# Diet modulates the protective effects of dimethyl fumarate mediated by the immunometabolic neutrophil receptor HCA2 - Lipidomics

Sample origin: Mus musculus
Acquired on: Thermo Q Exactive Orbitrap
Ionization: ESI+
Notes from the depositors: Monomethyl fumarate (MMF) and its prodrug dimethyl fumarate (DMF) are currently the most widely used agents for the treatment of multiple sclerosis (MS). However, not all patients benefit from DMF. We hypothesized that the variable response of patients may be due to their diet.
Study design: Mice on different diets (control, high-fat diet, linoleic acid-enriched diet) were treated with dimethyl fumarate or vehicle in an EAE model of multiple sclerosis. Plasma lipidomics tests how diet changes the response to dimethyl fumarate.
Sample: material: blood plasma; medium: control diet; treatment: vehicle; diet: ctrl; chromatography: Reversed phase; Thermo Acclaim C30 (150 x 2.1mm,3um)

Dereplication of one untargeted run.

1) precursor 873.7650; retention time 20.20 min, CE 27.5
67.055[49] C5H7+ | 69.070[31] C5H9+ | 71.086[37] C5H11+ | 81.070[86] C6H9+ | 83.086[43] C6H11+ | 91.950[37] | 95.086[100] C7H11+ | 97.102[29] C7H13+ | 109.102[60] C8H13+ | 121.101[41] C9H13+ | 123.118[32] C9H15+ | 575.502[30] | 576.509[56] | 600.506[40]
The ion is C54H101N2O6+. Another ion of the same compound would help confirm this. (p = 0.97)

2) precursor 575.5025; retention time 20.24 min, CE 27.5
57.070[42] C4H9+ | 67.055[59] C5H7+ | 69.070[48] C5H9+ | 71.086[36] C5H11+ | 81.070[99] C6H9+ | 83.086[60] C6H11+ | 85.101[24] C6H13+ | 95.086[100] C7H11+ | 97.102[40] C7H13+ | 109.102[49] C8H13+ | 121.102[35] C9H13+ | 123.117[28] C9H15+ | 135.117[39] C10H15+ | 575.505[56] C37H67O4+ precursor
The ion is C37H67O4+. Class: Glycerolipids. (p = 1.00)

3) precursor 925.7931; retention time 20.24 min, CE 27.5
67.055[66] C5H7+ | 69.070[44] C5H9+ | 81.070[96] C6H9+ | 83.086[38] C6H11+ | 91.055[38] C7H7+ | 95.086[100] C7H11+ | 97.101[34] C7H13+ | 109.102[50] C8H13+ | 119.086[33] C9H11+ | 121.102[36] C9H13+ | 123.117[30] C9H15+ | 602.524[34] | 603.529[53] C34H71N2O6+ | 604.533[35] C38H70NO4+
The ion is C58H105N2O6+. Another ion of the same compound would help confirm this. (p = 0.92)

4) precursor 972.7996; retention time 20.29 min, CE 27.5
79.054[55] C6H7+ | 81.070[88] C6H9+ | 83.086[45] C6H11+ | 91.054[56] C7H7+ | 93.070[85] C7H9+ | 95.086[100] C7H11+ | 105.070[45] C8H9+ | 107.086[57] C8H11+ | 109.101[50] C8H13+ | 119.086[61] C9H11+ | 121.102[78] C9H13+ | 131.086[44] C10H11+ | 133.102[48] C10H13+ | 339.290[84] C21H39O3+
[M+NH4]+ of TG 60:10, C63H102O6 (rule-based lipid annotation).

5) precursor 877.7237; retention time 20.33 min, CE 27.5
67.055[3] C5H7+ | 81.070[8] C6H9+ | 83.086[4] C6H11+ | 95.086[8] C7H11+ | 109.102[5] C8H13+ | 573.490[6] | 575.506[16] | 595.469[9] C37H64NaO4+ | 597.487[19] | 599.506[5] | 601.521[6] | 621.486[6] C39H66NaO4+ | 623.501[9] | 877.728[100] C55H98NaO6+ precursor
Ion C55H98NaO6+, likely [M+Na]+ of C55H98O6; structure open. (p = 0.93)

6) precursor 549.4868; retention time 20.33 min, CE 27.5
57.070[71] C4H9+ | 67.055[36] C5H7+ | 69.070[59] C5H9+ | 71.086[70] C5H11+ | 81.070[81] C6H9+ | 83.086[64] C6H11+ | 85.101[42] C6H13+ | 95.086[100] C7H11+ | 97.102[50] C7H13+ | 109.102[57] C8H13+ | 121.101[37] C9H13+ | 123.117[30] C9H15+ | 135.117[32] C10H15+ | 549.490[84] C35H65O4+ precursor
The ion is C35H65O4+. Class: Glycerolipids. (p = 1.00)

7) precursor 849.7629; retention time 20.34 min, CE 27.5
67.055[65] C5H7+ | 81.070[97] C6H9+ | 83.086[57] C6H11+ | 91.950[49] | 95.086[100] C7H11+ | 109.102[54] C8H13+ | 123.117[48] C9H15+ | 550.493[53] | 551.495[83] | 552.499[58] C34H66NO4+ | 575.497[61] C32H67N2O6+ | 576.502[80] C36H66NO4+ | 577.512[86] C36H67NO4+• | 578.516[65] C36H68NO4+
The ion is C52H101N2O6+. Another ion of the same compound would help confirm this. (p = 0.96)

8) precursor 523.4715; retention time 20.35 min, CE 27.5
57.070[100] C4H9+ | 67.055[23] C5H7+ | 69.070[29] C5H9+ | 71.086[86] C5H11+ | 81.070[45] C6H9+ | 83.086[34] C6H11+ | 85.101[71] C6H13+ | 95.086[90] C7H11+ | 97.101[30] C7H13+ | 109.102[49] C8H13+ | 123.117[26] C9H15+ | 137.133[20] C10H17+ | 211.206[28] C14H27O+ | 523.474[82] C33H63O4+ precursor
Ion C33H63O4+, likely [M+H-H2O]+ of C33H64O5; structure open. Class: Glycerolipids. (p = 0.94)

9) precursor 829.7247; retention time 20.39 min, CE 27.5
67.054[30] C5H7+ | 69.070[32] C5H9+ | 71.086[45] C5H11+ | 81.070[80] C6H9+ | 83.086[46] C6H11+ | 85.101[29] C6H13+ | 95.086[100] C7H11+ | 97.102[34] C7H13+ | 109.102[60] C8H13+ | 121.101[28] C9H13+ | 123.117[29] C9H15+ | 313.274[45] C19H37O3+ | 499.452[39] C34H59O2+ | 573.490[56] C37H65O4+
Best ion formula, uncertain: C53H97O6+.

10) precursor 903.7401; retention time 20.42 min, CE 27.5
67.055[5] C5H7+ | 69.070[3] C5H9+ | 81.070[9] C6H9+ | 83.086[4] C6H11+ | 91.951[4] | 93.070[3] C7H9+ | 95.086[6] C7H11+ | 109.102[4] C8H13+ | 123.118[4] C9H15+ | 599.506[11] | 601.521[16] | 621.488[17] | 623.501[23] | 903.744[100] C57H100NaO6+ precursor
Ion C57H100NaO6+, likely [M+Na]+ of C57H100O6; structure open. Class: Glycerolipids. (p = 0.91)

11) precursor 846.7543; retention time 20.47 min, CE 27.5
67.055[33] C5H7+ | 71.086[36] C5H11+ | 81.070[64] C6H9+ | 83.086[48] C6H11+ | 85.101[25] C6H13+ | 95.086[70] C7H11+ | 109.102[42] C8H13+ | 121.102[29] C9H13+ | 123.117[31] C9H15+ | 239.238[28] C16H31O+ | 549.489[56] C35H65O4+ | 551.503[45] C35H67O4+ | 573.490[100] C37H65O4+ | 575.505[54] C37H67O4+
Lipid: TG 50:3 (C53H96O6, [M+NH4]+).

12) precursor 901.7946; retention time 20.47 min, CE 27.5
67.055[78] C5H7+ | 69.070[43] C5H9+ | 81.070[97] C6H9+ | 83.086[42] C6H11+ | 95.086[97] C7H11+ | 96.089[41] | 109.102[56] C8H13+ | 121.102[40] C9H13+ | 123.117[35] C9H15+ | 135.117[34] C10H15+ | 601.513[66] C34H69N2O6+ | 602.520[100] C38H68NO4+ | 603.526[80] C38H69NO4+• | 604.534[68] C38H70NO4+
The ion is C56H105N2O6+. Another ion of the same compound would help confirm this. (p = 0.98)
